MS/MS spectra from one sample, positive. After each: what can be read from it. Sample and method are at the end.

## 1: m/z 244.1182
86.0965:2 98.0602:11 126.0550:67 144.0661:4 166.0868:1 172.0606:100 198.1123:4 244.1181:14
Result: Assigned ions: 172.0606 C7H10NO4+, 126.0550 C6H8NO2+, 98.0602 C5H8NO+. Composition C11H18NO5+; not identified further. Estimated probability 1.00. Retention 345 s.

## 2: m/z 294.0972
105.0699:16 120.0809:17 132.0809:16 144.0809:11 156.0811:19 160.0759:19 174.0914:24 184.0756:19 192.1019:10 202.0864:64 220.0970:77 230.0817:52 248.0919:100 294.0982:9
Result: Peaks explained: 248.0919 C13H14NO4+, 220.0970 C12H14NO3+. Composition C14H16NO6+; not identified further. Class: Carboxylic acids and derivatives. Estimated probability 1.00. Retention 348 s.

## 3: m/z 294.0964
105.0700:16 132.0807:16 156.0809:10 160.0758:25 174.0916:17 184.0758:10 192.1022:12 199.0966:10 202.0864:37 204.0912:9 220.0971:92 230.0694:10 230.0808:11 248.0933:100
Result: Assigned ions: 248.0933 C13H14NO4+, 220.0971 C12H14NO3+, 202.0864 C12H12NO2+. Composition C14H16NO6+; not identified further. Class: Carboxylic acids and derivatives. Estimated probability 1.00. Retention 343 s.

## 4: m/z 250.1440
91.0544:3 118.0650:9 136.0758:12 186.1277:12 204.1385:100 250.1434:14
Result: Fragment formulas: 204.1385 C13H18NO+, 186.1277 C13H16N+, 136.0758 C8H10NO+. Composition C14H20NO3+; not identified further. Estimated probability 1.00. Retention 356 s.

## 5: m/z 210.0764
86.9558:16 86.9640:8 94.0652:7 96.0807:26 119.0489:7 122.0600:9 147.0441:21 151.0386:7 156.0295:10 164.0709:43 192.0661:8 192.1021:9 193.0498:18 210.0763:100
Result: Fragments: 164.0709 C9H10NO2+, 147.0441 C9H7O2+, 96.0807 C6H10N+. Composition C10H12NO4+; not identified further. Estimated probability 1.00. Retention 351 s.

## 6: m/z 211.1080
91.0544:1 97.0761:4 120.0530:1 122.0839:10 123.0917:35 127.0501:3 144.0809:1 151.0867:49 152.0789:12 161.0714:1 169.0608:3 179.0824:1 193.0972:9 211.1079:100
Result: Peaks explained: 151.0867 C8H11N2O+, 123.0917 C7H11N2+. Composition C10H15N2O3+; not identified further. Estimated probability 0.99. Retention 343 s.

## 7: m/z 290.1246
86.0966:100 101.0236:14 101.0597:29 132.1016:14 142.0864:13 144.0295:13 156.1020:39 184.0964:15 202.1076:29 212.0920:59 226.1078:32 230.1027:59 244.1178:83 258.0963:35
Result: Main product ions: 244.1178 C11H18NO5+, 230.1027 C10H16NO5+, 212.0920 C10H14NO4+, 86.0966 C5H12N+. Ion C12H20NO7+, likely [M+H]+ of C12H19NO7; structure open. Class: Carboxylic acids and derivatives. Estimated probability 0.97. Retention 354 s.

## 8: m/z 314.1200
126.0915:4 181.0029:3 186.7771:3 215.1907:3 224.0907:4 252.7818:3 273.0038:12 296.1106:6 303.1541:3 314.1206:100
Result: Unassigned. Retention 355 s.

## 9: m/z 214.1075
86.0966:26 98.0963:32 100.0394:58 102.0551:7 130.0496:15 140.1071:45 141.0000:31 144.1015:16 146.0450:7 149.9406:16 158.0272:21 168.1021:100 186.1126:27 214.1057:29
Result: Peaks explained: 168.1021 C9H14NO2+, 140.1071 C8H14NO+, 100.0394 C4H6NO2+. Composition C10H16NO4+; not identified further. Estimated probability 1.00. Retention 357 s.

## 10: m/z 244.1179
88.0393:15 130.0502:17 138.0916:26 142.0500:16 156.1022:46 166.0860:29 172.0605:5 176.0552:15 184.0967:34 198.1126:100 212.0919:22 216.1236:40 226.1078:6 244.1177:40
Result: Fragments: 216.1236 C10H18NO4+, 198.1126 C10H16NO3+, 184.0967 C9H14NO3+, 166.0860 C9H12NO2+, 156.1022 C8H14NO2+, 138.0916 C8H12NO+. Composition C11H18NO5+; not identified further. Class: Carboxylic acids and derivatives. Estimated probability 1.00. Retention 364 s.

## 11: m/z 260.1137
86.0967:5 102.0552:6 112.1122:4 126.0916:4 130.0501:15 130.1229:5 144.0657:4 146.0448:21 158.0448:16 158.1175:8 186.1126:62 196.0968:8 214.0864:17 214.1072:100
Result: Ion C11H18NO6+, likely [M+H]+ of C11H17NO6; structure open. Class: Carboxylic acids and derivatives. Estimated probability 0.98. Retention 344 s.
Possible structures for C11H17NO6 [M+H]+ (probability): CC(C)CC(C(=O)O)N1C(=O)COCC1C(=O)O (in silico) (6%) | COC(=O)C1OC1C(=O)NC(CC(C)C)C(=O)O (4%) | none of these (90%)

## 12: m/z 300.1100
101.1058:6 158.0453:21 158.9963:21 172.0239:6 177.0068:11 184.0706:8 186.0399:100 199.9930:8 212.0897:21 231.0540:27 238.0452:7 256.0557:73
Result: Not annotated. Retention 353 s.

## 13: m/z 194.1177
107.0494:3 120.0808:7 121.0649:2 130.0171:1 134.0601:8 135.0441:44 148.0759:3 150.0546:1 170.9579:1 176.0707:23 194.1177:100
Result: Fragments: 148.0759 C9H10NO+, 135.0441 C8H7O2+, 134.0601 C8H8NO+, 120.0808 C8H10N+. Composition C11H16NO2+; not identified further. Estimated probability 1.00. Retention 364 s.
Possible structures (probability): isoproterenol, CC(C)NCC(O)c1ccc(O)c(O)c1 as [M+H-H2O]+ (14%) | 2-phenyl-2-(propan-2-ylamino)acetic acid, CC(C)NC(C(=O)O)c1ccccc1 as [M+H]+ (6%) | (4-carboxyphenyl)methyl-trimethylazanium, C[N+](C)(C)Cc1ccc(C(=O)O)cc1 as [M]+ (5%) | 2-phenyl-2-(propylamino)acetic acid, CCCNC(C(=O)O)c1ccccc1 as [M+H]+ (4%) | none of these (71%)

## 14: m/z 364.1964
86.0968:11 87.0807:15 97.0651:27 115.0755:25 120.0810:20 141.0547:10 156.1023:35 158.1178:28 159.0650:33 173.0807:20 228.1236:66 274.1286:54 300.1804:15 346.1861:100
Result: Fragments: 346.1861 C16H28NO7+, 274.1286 C12H20NO6+, 228.1236 C11H18NO4+. Ion C16H30NO8+, likely [M+H]+ of C16H29NO8; structure open. Estimated probability 0.90. Retention 343 s.

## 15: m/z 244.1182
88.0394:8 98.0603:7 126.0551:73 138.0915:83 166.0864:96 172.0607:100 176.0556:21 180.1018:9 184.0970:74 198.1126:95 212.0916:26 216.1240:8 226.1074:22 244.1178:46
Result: Fragments: 198.1126 C10H16NO3+, 184.0970 C9H14NO3+, 172.0607 C7H10NO4+, 166.0864 C9H12NO2+, 138.0915 C8H12NO+, 126.0551 C6H8NO2+. Composition C11H18NO5+; not identified further. Class: Carboxylic acids and derivatives. Estimated probability 0.99. Retention 352 s.

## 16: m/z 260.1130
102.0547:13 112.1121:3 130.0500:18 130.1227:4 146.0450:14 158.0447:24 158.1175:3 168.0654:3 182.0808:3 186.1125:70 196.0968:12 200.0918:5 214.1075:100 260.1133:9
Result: Fragment formulas: 214.1075 C10H16NO4+, 186.1125 C9H16NO3+, 158.0447 C6H8NO4+. Ion C11H18NO6+, likely [M+H]+ of C11H17NO6; structure open. Estimated probability 0.97. Retention 350 s.
Possible structures for C11H17NO6 [M+H]+ (probability): CC(C)CC(C(=O)O)N1C(=O)COCC1C(=O)O (in silico) (6%) | COC(=O)C1OC1C(=O)NC(CC(C)C)C(=O)O (4%) | none of these (90%)

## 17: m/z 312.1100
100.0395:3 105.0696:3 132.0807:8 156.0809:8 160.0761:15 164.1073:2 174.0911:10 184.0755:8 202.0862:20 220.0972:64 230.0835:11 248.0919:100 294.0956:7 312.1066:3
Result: Ion C14H18NO7+, likely [M+H]+ of C14H17NO7; structure open. Estimated probability 1.00. Retention 343 s.
Possible structures for C14H17NO7 [M+H]+ (probability): O=C(O)CC(O)C(NC(Cc1ccccc1)C(=O)O)C(=O)O (in silico) (9%) | O=C(O)C(O)CC(NC(Cc1ccccc1)C(=O)O)C(=O)O (in silico) (6%) | O=C(O)C(CCC(O)c1ccccc1)NC(C(=O)O)C(=O)O (3%) | none of these (82%)

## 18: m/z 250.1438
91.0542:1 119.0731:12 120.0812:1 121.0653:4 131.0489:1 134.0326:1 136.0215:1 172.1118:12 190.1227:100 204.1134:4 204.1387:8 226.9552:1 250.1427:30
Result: Assigned ions: 204.1387 C13H18NO+, 190.1227 C12H16NO+, 172.1118 C12H14N+, 121.0653 C8H9O+. Composition C14H20NO3+; not identified further. Class: Carboxylic acids and derivatives. Estimated probability 0.99. Retention 371 s.

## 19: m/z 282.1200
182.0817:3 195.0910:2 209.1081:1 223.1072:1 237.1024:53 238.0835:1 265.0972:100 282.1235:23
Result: No confident match or formula. Retention 368 s.

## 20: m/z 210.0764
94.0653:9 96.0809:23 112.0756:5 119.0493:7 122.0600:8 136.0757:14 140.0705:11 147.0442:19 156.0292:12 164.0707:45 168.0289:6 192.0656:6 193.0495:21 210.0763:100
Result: Assigned ions: 193.0495 C10H9O4+, 164.0707 C9H10NO2+, 156.0292 C6H6NO4+, 147.0442 C9H7O2+, 136.0757 C8H10NO+, 96.0809 C6H10N+. Composition C10H12NO4+; not identified further. Estimated probability 1.00. Retention 357 s.

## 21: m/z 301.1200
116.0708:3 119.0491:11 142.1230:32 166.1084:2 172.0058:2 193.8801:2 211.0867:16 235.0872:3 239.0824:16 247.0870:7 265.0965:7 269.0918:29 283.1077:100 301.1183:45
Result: Assigned ions: 283.1077 C16H15N2O3+, 269.0918 C15H13N2O3+, 239.0824 C14H11N2O2+, 211.0867 C13H11N2O+. Ion C16H17N2O4+, likely [M+H]+ of C16H16N2O4; structure open. Class: Harmala alkaloids. Estimated probability 0.95. Retention 365 s.
Possible structures for C16H16N2O4 [M+H]+ (probability): 3,4,5-trihydroxy-1-(9H-pyrido[3,4-b]indol-1-yl)pentan-1-one, O=C(CC(O)C(O)CO)c1nccc2c1[nH]c1ccccc12 (53%) | 3,4,5-trihydroxy-2-(9H-pyrido[3,4-b]indol-1-yl)pentanal, O=CC(c1nccc2c1[nH]c1ccccc12)C(O)C(O)CO (5%) | none of these (42%)

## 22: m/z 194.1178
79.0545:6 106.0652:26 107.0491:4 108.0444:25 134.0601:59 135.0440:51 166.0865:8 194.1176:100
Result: Fragments: 166.0865 C9H12NO2+, 135.0440 C8H7O2+, 134.0601 C8H8NO+, 108.0444 C6H6NO+, 106.0652 C7H8N+, 79.0545 C6H7+. Composition C11H16NO2+; not identified further. Estimated probability 1.00. Retention 348 s.
Possible structures for C11H17NO3 [M+H-H2O]+ (probability): isoproterenol, CC(C)NCC(O)c1ccc(O)c(O)c1 (30%) | none of these (70%)

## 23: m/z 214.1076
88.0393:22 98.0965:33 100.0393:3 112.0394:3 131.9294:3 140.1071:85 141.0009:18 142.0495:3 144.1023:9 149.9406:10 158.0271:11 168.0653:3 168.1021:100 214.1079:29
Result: Fragment formulas: 168.1021 C9H14NO2+, 144.1023 C7H14NO2+, 140.1071 C8H14NO+, 98.0965 C6H12N+, 88.0393 C3H6NO2+. Ion C10H16NO4+, likely [M+H]+ of C10H15NO4; structure open. Estimated probability 0.86. Retention 375 s.
Possible structures for C10H15NO4 [M+H]+ (probability): 2-(2,4-dioxopyrrolidin-1-yl)-4-methylpentanoic acid, CC(C)CC(C(=O)O)N1CC(=O)CC1=O (34%) | 2-(2,5-dihydroxypyrrol-1-yl)-4-methylpentanoic acid, CC(C)CC(C(=O)O)n1c(O)ccc1O (6%) | none of these (60%)

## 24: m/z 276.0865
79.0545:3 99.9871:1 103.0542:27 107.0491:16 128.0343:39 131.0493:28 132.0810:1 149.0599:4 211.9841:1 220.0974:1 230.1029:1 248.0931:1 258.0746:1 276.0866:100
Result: Assigned ions: 131.0493 C9H7O+, 128.0343 C5H6NO3+, 103.0542 C8H7+. Best ion formula, uncertain: C14H14NO5+. Estimated probability 0.64. Retention 351 s.

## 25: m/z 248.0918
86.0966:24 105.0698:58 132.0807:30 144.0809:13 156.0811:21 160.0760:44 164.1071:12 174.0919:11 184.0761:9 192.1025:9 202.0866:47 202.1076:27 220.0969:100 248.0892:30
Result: Fragment formulas: 220.0969 C12H14NO3+, 202.0866 C12H12NO2+, 105.0698 C8H9+. Composition C13H14NO4+; not identified further. Estimated probability 0.99. Retention 342 s.

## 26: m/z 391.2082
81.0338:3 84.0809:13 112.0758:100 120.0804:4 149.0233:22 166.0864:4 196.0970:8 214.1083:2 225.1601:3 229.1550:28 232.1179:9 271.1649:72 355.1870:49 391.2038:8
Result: Peaks explained: 355.1870 C17H27N2O6+, 271.1649 C13H23N2O4+, 229.1550 C11H21N2O3+, 112.0758 C6H10NO+. Ion C17H31N2O8+, likely [M+H]+ of C17H30N2O8; structure open. Estimated probability 0.93. Retention 370 s.

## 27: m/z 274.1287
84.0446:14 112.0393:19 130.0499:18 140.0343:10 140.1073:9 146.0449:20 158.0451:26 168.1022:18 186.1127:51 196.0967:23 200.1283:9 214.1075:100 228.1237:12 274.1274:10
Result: Fragment formulas: 214.1075 C10H16NO4+, 186.1127 C9H16NO3+. Ion C12H20NO6+, likely [M+H]+ of C12H19NO6; structure open. Estimated probability 0.88. Retention 358 s.

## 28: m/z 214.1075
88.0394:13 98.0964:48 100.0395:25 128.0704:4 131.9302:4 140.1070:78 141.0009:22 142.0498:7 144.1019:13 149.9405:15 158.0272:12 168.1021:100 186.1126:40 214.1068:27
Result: Fragments: 168.1021 C9H14NO2+, 140.1070 C8H14NO+, 98.0964 C6H12N+. Composition C10H16NO4+; not identified further. Estimated probability 1.00. Retention 367 s.

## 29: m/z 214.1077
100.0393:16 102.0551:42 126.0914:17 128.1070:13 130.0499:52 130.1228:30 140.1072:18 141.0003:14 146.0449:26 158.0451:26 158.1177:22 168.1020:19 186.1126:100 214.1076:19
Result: Assigned ions: 186.1126 C9H16NO3+, 130.0499 C5H8NO3+. Composition C10H16NO4+; not identified further. Estimated probability 0.99. Retention 349 s.

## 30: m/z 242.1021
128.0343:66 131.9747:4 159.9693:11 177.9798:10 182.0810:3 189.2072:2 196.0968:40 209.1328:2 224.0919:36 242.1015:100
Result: Composition C11H16NO5+; not identified further. Estimated probability 1.00. Retention 372 s.

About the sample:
Sample origin: Fusarium culmorum and Serratia plymuthica
MS platform: Q-Exactive
Preparation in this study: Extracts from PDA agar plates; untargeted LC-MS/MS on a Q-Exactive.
Medium: PDA agar
Treatment: co-culture interaction zone
Data set: Fusarium - Serratia Interaction
Keywords: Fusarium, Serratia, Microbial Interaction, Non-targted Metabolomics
